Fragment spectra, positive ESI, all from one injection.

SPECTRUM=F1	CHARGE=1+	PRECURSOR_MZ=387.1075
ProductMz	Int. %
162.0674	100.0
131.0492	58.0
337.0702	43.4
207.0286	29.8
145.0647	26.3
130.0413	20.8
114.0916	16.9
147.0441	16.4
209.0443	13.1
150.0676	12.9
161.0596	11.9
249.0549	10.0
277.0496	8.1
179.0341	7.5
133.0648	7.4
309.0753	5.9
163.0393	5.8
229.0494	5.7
Cleomiscosin A, C20H18O8, [M+H]+, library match (level 2). SMILES COc1cc(C2Oc3c(OC)cc4ccc(=O)oc4c3OC2CO)ccc1O. Observed at 2.5 min.

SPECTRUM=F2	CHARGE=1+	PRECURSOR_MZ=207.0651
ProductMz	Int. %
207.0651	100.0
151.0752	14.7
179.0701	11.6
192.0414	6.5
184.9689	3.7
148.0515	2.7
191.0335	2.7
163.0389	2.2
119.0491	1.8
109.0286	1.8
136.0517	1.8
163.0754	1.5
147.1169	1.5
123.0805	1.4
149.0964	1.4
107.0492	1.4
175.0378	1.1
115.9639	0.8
C11H10O4, [M+H]+: Scoparone or an isomer (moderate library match). COc1cc2ccc(=O)oc2cc1OC. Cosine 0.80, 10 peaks. Observed at 2.6 min.

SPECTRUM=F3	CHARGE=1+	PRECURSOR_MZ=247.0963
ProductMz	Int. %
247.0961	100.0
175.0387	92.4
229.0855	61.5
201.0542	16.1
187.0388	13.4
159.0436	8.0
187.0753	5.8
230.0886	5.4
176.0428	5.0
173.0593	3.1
C14H14O4, [M+H]+: columbianetin or an isomer (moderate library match). CC(C)(O)C1Cc2c(ccc3ccc(=O)oc23)O1 Alternative with the same formula: Marmesin (CC(C)(O)C1Cc2cc3ccc(=O)oc3cc2O1). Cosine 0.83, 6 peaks. Observed at 3.1 min.

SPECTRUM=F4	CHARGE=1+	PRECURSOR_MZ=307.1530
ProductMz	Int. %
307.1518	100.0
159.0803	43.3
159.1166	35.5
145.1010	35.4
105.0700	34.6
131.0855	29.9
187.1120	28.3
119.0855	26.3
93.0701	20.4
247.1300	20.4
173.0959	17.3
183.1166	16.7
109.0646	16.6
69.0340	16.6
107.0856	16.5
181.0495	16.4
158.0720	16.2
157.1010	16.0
[M+H]+ of C17H22O5. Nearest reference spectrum Confertiflorin, C=C1C(=O)OC2C1C(OC(C)=O)CC(C)C1CCC(=O)C12C; the fit is partial, so an isomer is as likely. Observed at 3.1 min.

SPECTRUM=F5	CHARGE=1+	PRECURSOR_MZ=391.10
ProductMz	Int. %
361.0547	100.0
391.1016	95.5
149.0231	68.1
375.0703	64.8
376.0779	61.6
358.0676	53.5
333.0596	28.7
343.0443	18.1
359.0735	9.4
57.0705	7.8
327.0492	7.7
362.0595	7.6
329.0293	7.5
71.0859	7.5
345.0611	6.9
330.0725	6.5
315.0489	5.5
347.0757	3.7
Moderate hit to 5,7-dihydroxy-2-(3-hydroxy-4,5-dimethoxyphenyl)-3,6-dimethoxy-4H-chromen-4-one, COc1cc(-c2oc3cc(O)c(OC)c(O)c3c(=O)c2OC)cc(O)c1OC; C19H18O9 as [M+H]+. The formula is firmer than the structure. Observed at 3.7 min.

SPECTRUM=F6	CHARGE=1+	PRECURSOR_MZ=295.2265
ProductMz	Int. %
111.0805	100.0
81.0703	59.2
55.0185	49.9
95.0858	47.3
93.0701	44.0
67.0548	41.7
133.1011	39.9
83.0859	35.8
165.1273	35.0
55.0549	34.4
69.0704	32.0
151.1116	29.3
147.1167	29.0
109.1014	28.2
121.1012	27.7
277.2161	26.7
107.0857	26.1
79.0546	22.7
Ion C18H31O3+; neutral C18H30O3, RDBE 4; structure open. Observed at 4.5 min.

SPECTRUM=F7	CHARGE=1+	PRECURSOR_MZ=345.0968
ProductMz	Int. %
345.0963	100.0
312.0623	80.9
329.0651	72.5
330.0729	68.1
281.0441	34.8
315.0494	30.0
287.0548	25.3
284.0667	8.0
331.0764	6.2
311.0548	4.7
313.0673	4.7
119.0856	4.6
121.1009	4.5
[M+H]+ of santin (C18H16O7); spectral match. COc1ccc(-c2oc3cc(O)c(OC)c(O)c3c(=O)c2OC)cc1. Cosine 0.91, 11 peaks. Observed at 4.5 min.

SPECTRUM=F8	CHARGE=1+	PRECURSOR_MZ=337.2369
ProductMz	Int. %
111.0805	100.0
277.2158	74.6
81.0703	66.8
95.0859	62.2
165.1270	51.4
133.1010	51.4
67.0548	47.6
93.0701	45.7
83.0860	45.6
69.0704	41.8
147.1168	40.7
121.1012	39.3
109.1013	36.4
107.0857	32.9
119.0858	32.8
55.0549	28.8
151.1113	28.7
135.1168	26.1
C20H32O4, [M+H]+: 14-hydroxy-14-(hydroxymethyl)-5,9-dimethyltetracyclo[11.2.1.0,.0,]hexadecane-5-carboxylic acid or an isomer (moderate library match). CC1(C(=O)O)CCCC2(C)C3CCC4CC3(CCC12)CC4(O)CO. Observed at 4.6 min.

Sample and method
Source: Euphorbiaceae
MS platform: Q-Exactive Plus
Preparation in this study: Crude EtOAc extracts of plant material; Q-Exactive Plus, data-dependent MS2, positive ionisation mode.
Extract: ethyl acetate
Material: plant crude extract
Setting: New Caledonia
Method: Q-Exactive Plus, ddMS2, positive mode
Project: New Caledonian Euphorbiaceae part1
Keywords: euphorbiaceae, new-caledonia
